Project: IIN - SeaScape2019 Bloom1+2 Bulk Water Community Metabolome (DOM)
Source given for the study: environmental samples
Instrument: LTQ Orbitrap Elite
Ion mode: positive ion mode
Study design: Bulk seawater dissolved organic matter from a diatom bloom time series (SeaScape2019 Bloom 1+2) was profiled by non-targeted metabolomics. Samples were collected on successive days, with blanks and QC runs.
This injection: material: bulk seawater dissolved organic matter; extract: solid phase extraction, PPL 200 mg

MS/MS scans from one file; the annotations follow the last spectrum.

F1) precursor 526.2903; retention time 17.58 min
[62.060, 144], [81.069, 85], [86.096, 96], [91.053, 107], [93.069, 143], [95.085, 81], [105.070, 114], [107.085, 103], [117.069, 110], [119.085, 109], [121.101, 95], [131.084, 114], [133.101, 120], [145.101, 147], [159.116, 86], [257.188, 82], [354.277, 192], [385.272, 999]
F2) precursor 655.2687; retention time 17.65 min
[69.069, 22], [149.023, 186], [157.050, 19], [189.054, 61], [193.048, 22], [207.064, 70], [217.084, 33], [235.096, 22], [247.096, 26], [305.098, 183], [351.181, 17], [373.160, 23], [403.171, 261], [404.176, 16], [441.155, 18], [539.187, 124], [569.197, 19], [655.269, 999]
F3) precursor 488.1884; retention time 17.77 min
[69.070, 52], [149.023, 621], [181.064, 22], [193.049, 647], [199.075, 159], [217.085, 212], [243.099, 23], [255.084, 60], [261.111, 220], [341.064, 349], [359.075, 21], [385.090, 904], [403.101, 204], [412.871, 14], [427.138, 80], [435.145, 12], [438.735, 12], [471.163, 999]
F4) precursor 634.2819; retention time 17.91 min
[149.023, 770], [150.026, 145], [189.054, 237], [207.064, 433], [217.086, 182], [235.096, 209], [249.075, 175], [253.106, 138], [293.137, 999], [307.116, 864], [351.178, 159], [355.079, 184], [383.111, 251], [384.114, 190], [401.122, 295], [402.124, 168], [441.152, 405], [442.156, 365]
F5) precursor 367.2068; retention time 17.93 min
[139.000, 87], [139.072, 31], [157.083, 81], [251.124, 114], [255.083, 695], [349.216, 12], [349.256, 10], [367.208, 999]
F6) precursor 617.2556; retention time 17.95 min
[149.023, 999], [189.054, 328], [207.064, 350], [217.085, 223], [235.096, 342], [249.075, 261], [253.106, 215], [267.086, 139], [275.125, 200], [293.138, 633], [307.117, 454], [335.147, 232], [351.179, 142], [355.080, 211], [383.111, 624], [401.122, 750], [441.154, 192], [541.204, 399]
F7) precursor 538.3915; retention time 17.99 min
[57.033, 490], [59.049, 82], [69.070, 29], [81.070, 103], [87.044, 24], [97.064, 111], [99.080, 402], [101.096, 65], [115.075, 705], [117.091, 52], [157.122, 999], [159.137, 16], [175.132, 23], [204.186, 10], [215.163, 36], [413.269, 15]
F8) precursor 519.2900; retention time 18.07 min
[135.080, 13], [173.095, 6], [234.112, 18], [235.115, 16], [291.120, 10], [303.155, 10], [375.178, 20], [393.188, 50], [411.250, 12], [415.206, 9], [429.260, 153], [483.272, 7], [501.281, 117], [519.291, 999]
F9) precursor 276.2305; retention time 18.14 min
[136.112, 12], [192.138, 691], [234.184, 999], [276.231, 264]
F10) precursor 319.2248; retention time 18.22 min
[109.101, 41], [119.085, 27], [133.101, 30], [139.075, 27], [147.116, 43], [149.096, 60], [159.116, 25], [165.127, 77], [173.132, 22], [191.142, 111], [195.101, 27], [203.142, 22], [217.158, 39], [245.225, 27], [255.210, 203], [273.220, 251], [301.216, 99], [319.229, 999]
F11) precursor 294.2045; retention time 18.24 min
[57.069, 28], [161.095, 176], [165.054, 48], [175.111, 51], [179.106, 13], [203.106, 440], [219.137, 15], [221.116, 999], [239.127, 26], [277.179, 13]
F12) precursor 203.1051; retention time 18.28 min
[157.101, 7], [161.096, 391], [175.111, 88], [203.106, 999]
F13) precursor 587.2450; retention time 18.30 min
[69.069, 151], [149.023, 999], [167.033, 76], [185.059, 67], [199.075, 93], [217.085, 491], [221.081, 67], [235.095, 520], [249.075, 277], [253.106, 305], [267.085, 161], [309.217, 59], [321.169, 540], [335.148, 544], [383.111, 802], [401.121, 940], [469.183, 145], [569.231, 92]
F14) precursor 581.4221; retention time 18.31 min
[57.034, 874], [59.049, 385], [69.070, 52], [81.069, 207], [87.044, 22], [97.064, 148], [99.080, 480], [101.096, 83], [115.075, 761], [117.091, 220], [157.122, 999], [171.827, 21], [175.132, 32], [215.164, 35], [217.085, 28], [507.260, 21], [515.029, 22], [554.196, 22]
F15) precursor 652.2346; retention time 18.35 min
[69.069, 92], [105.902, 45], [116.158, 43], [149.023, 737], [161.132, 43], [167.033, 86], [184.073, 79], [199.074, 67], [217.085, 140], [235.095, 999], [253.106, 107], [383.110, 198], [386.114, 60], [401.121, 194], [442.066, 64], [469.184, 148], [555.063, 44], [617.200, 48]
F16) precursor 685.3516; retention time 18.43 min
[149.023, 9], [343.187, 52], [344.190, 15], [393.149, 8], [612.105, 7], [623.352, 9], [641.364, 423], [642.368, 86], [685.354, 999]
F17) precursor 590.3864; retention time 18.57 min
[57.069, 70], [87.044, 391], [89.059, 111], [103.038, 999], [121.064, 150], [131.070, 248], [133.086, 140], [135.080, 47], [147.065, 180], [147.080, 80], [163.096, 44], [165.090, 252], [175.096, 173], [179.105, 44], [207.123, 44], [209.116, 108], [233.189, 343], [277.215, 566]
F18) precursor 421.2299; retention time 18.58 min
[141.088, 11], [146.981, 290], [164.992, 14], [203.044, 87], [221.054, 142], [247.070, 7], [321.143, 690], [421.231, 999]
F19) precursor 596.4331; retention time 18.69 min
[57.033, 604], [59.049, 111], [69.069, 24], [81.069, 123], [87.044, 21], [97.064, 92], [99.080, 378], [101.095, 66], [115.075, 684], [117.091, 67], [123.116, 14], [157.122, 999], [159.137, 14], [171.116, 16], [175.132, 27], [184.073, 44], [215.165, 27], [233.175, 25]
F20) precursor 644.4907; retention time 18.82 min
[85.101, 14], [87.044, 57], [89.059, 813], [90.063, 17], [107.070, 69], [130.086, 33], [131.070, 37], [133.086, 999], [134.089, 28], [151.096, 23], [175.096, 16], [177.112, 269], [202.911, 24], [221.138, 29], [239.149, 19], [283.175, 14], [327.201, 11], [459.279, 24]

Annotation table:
F1 (526.2903): Level 3: LPE 22:6 | C27H44NO7P | [M+H]+.
Peak assignments: 385.272 = C25H37O3+ (C2H8NO4P lost) | 257.188 = C18H25O+ | 159.116 = C12H15+ | 145.101 = C11H13+ | 133.101 = C10H13+ | 131.084 = C10H11+ | 121.101 = C9H13+ | 119.085 = C9H11+ | 117.069 = C9H9+ | 107.085 = C8H11+ | 105.070 = C8H9+ | 95.085 = C7H11+ | 93.069 = C7H9+ | 91.053 = C7H7+ | 81.069 = C6H9+ | 62.060 = C2H8NO+
F2 (655.2687): Likely formula C33H44O12 ([M+Na]+, ion C33H44NaO12+).
Peak assignments: 655.269 = C33H44NaO12+ (precursor) | 569.197 = C28H34NaO11+ (C5H10O lost) | 539.187 = C27H32NaO10+ (C6H12O2 lost) | 403.171 = C20H28NaO7+ | 373.160 = C19H26NaO6+ | 305.098 = C14H18NaO6+ | 247.096 = C14H15O4+ | 235.096 = C13H15O4+ | 207.064 = C11H11O4+ | 193.048 = C10H9O4+ | 189.054 = C11H9O3+ | 157.050 = C7H9O4+ | 149.023 = C8H5O3+ | 69.069 = C5H9+
F3 (488.1884): Likely formula C25H26O9 ([M+NH4]+, ion C25H30NO9+).
Peak assignments: 471.163 = C25H27O9+ (NH3 lost) | 427.138 = C23H23O8+ (C2H7NO lost) | 403.101 = C20H19O9+ (C5H11N lost) | 385.090 = C20H17O8+ (C5H13NO lost) | 341.064 = C18H13O7+ (C7H17NO2 lost) | 261.111 = C15H17O4+ | 255.084 = C12H15O6+ | 217.085 = C13H13O3+ | 199.075 = C13H11O2+ | 193.049 = C10H9O4+ | 149.023 = C8H5O3+ | 69.070 = C5H9+
F4 (634.2819): Likely formula C32H40O12 ([M+NH4]+, ion C32H44NO12+).
Peak assignments: 441.152 = C24H25O8+ (C8H19NO4 lost) | 401.122 = C21H21O8+ | 383.111 = C21H19O7+ | 355.079 = C19H15O7+ | 351.178 = C19H27O6+ | 307.116 = C16H19O6+ | 293.137 = C16H21O5+ | 253.106 = C13H17O5+ | 249.075 = C13H13O5+ | 235.096 = C13H15O4+ | 207.064 = C11H11O4+ | 189.054 = C11H9O3+ | 149.023 = C8H5O3+
F5 (367.2068): Likely formula C18H32O6 ([M+Na]+, ion C18H32NaO6+). Likely class: Fatty Acyls.
Peak assignments: 367.208 = C18H32NaO6+ (precursor) | 255.083 = C10H16NaO6+ (C8H16 lost) | 251.124 = C12H20NaO4+ (C6H12O2 lost) | 157.083 = C6H14NaO3+ | 139.072 = C6H12NaO2+ | 139.000 = C4H4NaO4+
F6 (617.2556): The ion is C32H41O12+.
Peak assignments: 541.204 = C29H33O10+ (C3H8O2 lost) | 401.122 = C21H21O8+ | 383.111 = C21H19O7+ | 355.080 = C19H15O7+ | 351.179 = C19H27O6+ | 335.147 = C18H23O6+ | 307.117 = C16H19O6+ | 293.138 = C16H21O5+ | 267.086 = C13H15O6+ | 253.106 = C13H17O5+ | 249.075 = C13H13O5+ | 235.096 = C13H15O4+ | 217.085 = C13H13O3+ | 207.064 = C11H11O4+ | 189.054 = C11H9O3+ | 149.023 = C8H5O3+
F7 (538.3915): Likely formula C27H52O9 ([M+NH4]+, ion C27H56NO9+). Likely class: Organooxygen compounds.
Peak assignments: 157.122 = C9H17O2+ | 117.091 = C6H13O2+ | 115.075 = C6H11O2+ | 101.096 = C6H13O+ | 99.080 = C6H11O+ | 97.064 = C6H9O+ | 81.070 = C6H9+ | 59.049 = C3H7O+ | 57.033 = C3H5O+
F8 (519.2900): Likely formula C27H44O8 ([M+Na]+, ion C27H44NaO8+).
Peak assignments: 519.291 = C27H44NaO8+ (precursor) | 501.281 = C27H42NaO7+ (H2O lost) | 429.260 = C24H38NaO5+ (C3H6O3 lost) | 411.250 = C24H36NaO4+ (C3H8O4 lost) | 393.188 = C19H30NaO7+ (C8H14O lost) | 303.155 = C16H24NaO4+ | 291.120 = C14H20NaO5+ | 173.095 = C12H13O+ | 135.080 = C9H11O+
F9 (276.2305): Likely formula C18H29NO ([M+H]+, ion C18H30NO+).
Peak assignments: 276.231 = C18H30NO+ (precursor) | 234.184 = C15H24NO+ (C3H6 lost) | 192.138 = C12H18NO+ (C6H12 lost)
Structure candidates for C18H29NO [M+H]+, most likely first: N-[2,6-di(propan-2-yl)phenyl]hexanamide, CCCCCC(=O)Nc1c(C(C)C)cccc1C(C)C 43% | N-(4-propan-2-ylphenyl)nonanamide, CCCCCCCCC(=O)Nc1ccc(C(C)C)cc1 7% | none of these 50%
F10 (319.2248): Formula C20H30O3, ion [M+H]+. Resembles Steviol (C=C1CC23CCC4C(C)(C(=O)O)CCCC4(C)C2CCC1(O)C3) but not peak for peak; possibly an isomer. Belongs to Lipids and lipid-like molecules > Prenol lipids.
Peak assignments: 319.229 = C20H31O3+ (precursor) | 301.216 = C20H29O2+ (H2O lost) | 273.220 = C19H29O+ (CH2O2 lost) | 255.210 = C19H27+ (CH2O2 + H2O lost) | 203.142 = C14H19O+ (C6H12O2 lost) | 191.142 = C13H19O+ (C7H12O2 lost) | 173.132 = C13H17+ (C7H14O3 lost) | 165.127 = C11H17O+ (C9H14O2 lost) | 159.116 = C12H15+ (C8H16O3 lost) | 147.116 = C11H15+ (C9H16O3 lost) | 133.101 = C10H13+ (C10H18O3 lost) | 119.085 = C9H11+ | 109.101 = C8H13+
F11 (294.2045): The ion is C17H28NO3+. Likely class: Benzene and substituted derivatives.
Peak assignments: 221.116 = C13H17O3+ (C4H11N lost) | 175.111 = C12H15O+ (C5H13NO2 lost) | 165.054 = C9H9O3+ (C8H19N lost) | 161.095 = C11H13O+ (C6H15NO2 lost)
F12 (203.1051): The ion is C13H15O2+.
Peak assignments: 203.106 = C13H15O2+ (precursor) | 175.111 = C12H15O+ (CO lost) | 161.096 = C11H13O+ (C2H2O lost)
F13 (587.2450): Ion formula probably C31H39O11+.
Peak assignments: 469.183 = C26H29O8+ (C5H10O3 lost) | 401.121 = C21H21O8+ (C10H18O3 lost) | 383.111 = C21H19O7+ | 335.148 = C18H23O6+ | 321.169 = C18H25O5+ | 267.085 = C13H15O6+ | 253.106 = C13H17O5+ | 249.075 = C13H13O5+ | 235.095 = C13H15O4+ | 217.085 = C13H13O3+ | 199.075 = C13H11O2+ | 185.059 = C12H9O2+ | 167.033 = C8H7O4+ | 149.023 = C8H5O3+ | 69.069 = C5H9+
F14 (581.4221): The ion is C30H61O10+.
Peak assignments: 157.122 = C9H17O2+ | 117.091 = C6H13O2+ | 115.075 = C6H11O2+ | 101.096 = C6H13O+ | 99.080 = C6H11O+ | 97.064 = C6H9O+ | 81.069 = C6H9+ | 69.070 = C5H9+ | 59.049 = C3H7O+ | 57.034 = C3H5O+
F15 (652.2346): Likely formula C34H34O12 ([M+NH4]+, ion C34H38NO12+). Likely class: Carboxylic acids and derivatives.
Peak assignments: 617.200 = C34H33O11+ (H2O + NH3 lost) | 469.184 = C26H29O8+ (C8H9NO4 lost) | 401.121 = C21H21O8+ | 253.106 = C13H17O5+ | 235.095 = C13H15O4+ | 217.085 = C13H13O3+ | 199.074 = C13H11O2+ | 167.033 = C8H7O4+ | 161.132 = C12H17+ | 149.023 = C8H5O3+ | 69.069 = C5H9+
F16 (685.3516): Likely formula C36H54O11 ([M+Na]+, ion C36H54NaO11+).
Peak assignments: 685.354 = C36H54NaO11+ (precursor) | 641.364 = C35H54NaO9+ (CO2 lost) | 343.187 = C19H28NaO4+
F17 (590.3864): Likely formula C30H52O10 ([M+NH4]+, ion C30H56NO10+).
Peak assignments: 277.215 = C18H29O2+ | 233.189 = C16H25O+ | 209.116 = C12H17O3+ | 207.123 = C9H19O5+ | 179.105 = C11H15O2+ | 175.096 = C8H15O4+ | 165.090 = C10H13O2+ | 163.096 = C7H15O4+ | 147.080 = C10H11O+ | 147.065 = C6H11O4+ | 135.080 = C9H11O+ | 133.086 = C6H13O3+ | 131.070 = C6H11O3+ | 121.064 = C8H9O+ | 103.038 = C4H7O3+ | 89.059 = C4H9O2+ | 87.044 = C4H7O2+ | 57.069 = C4H9+
Structure candidates for C30H52O10 [M+NH4]+, most likely first: CC(C)(C)CC(C)(C)c1ccc(OCCOCCOCCOCCOCCOCCOCCOCC(=O)O)cc1 (in silico) 18% | CCCCCCCCc1ccc(OCCOCCOCCOCCOCCOCCOCCOCC(=O)O)cc1 7% | none of these 75%
F18 (421.2299): Level 3: related to the [M+Na]+ ion of a known compound, CCCCOCCOP(=O)(OCCOCCCC)OCCOCCC(C)O, with -O (-15.9949 Da). That gives C18H39O7P ([M+Na]+). Suggests one oxygen fewer (a deoxy form). The scaffold is a hypothesis.
Peak assignments: 421.231 = C18H39NaO7P+ (precursor) | 321.143 = C12H27NaO6P+ (C6H12O lost) | 247.070 = C8H17NaO5P+ (C10H22O2 lost) | 221.054 = C6H15NaO5P+ | 203.044 = C6H13NaO4P+ | 164.992 = C2H7NaO5P+ | 146.981 = C2H5NaO4P+ | 141.088 = C6H14NaO2+
F19 (596.4331): Likely formula C30H58O10 ([M+NH4]+, ion C30H62NO10+).
Peak assignments: 157.122 = C9H17O2+ | 117.091 = C6H13O2+ | 115.075 = C6H11O2+ | 101.095 = C6H13O+ | 99.080 = C6H11O+ | 97.064 = C6H9O+ | 81.069 = C6H9+ | 59.049 = C3H7O+ | 57.033 = C3H5O+
Structure candidates for C30H58O10 [M+NH4]+, most likely first: C=CCOCC(C)OCC(C)OCC(C)OCC(C)OCC(C)OCC(C)OCC(C)OCC(C)OCC1CO1 (in silico) 18% | none of these 82%
F20 (644.4907): Likely formula C32H66O11 ([M+NH4]+, ion C32H70NO11+). Likely class: Organooxygen compounds.
Peak assignments: 177.112 = C8H17O4+ | 133.086 = C6H13O3+ | 107.070 = C4H11O3+ | 89.059 = C4H9O2+ | 87.044 = C4H7O2+
Structure candidates for C32H66O11 [M+NH4]+, most likely first: CCCCCCCCCCCCOCCOCCOCCOCCOCCOCCOCCOCCOCCOCCO 37% | CC(C)CC(C)CC(CC(C)C)OCCOCCOCCOCCOCCOCCOCCOCCOCCOCCO 6% | CCCCCCCCCCC(C)OCCOCCOCCOCCOCCOCCOCCOCCOCCOCCO (in silico) 4% | none of these 53%
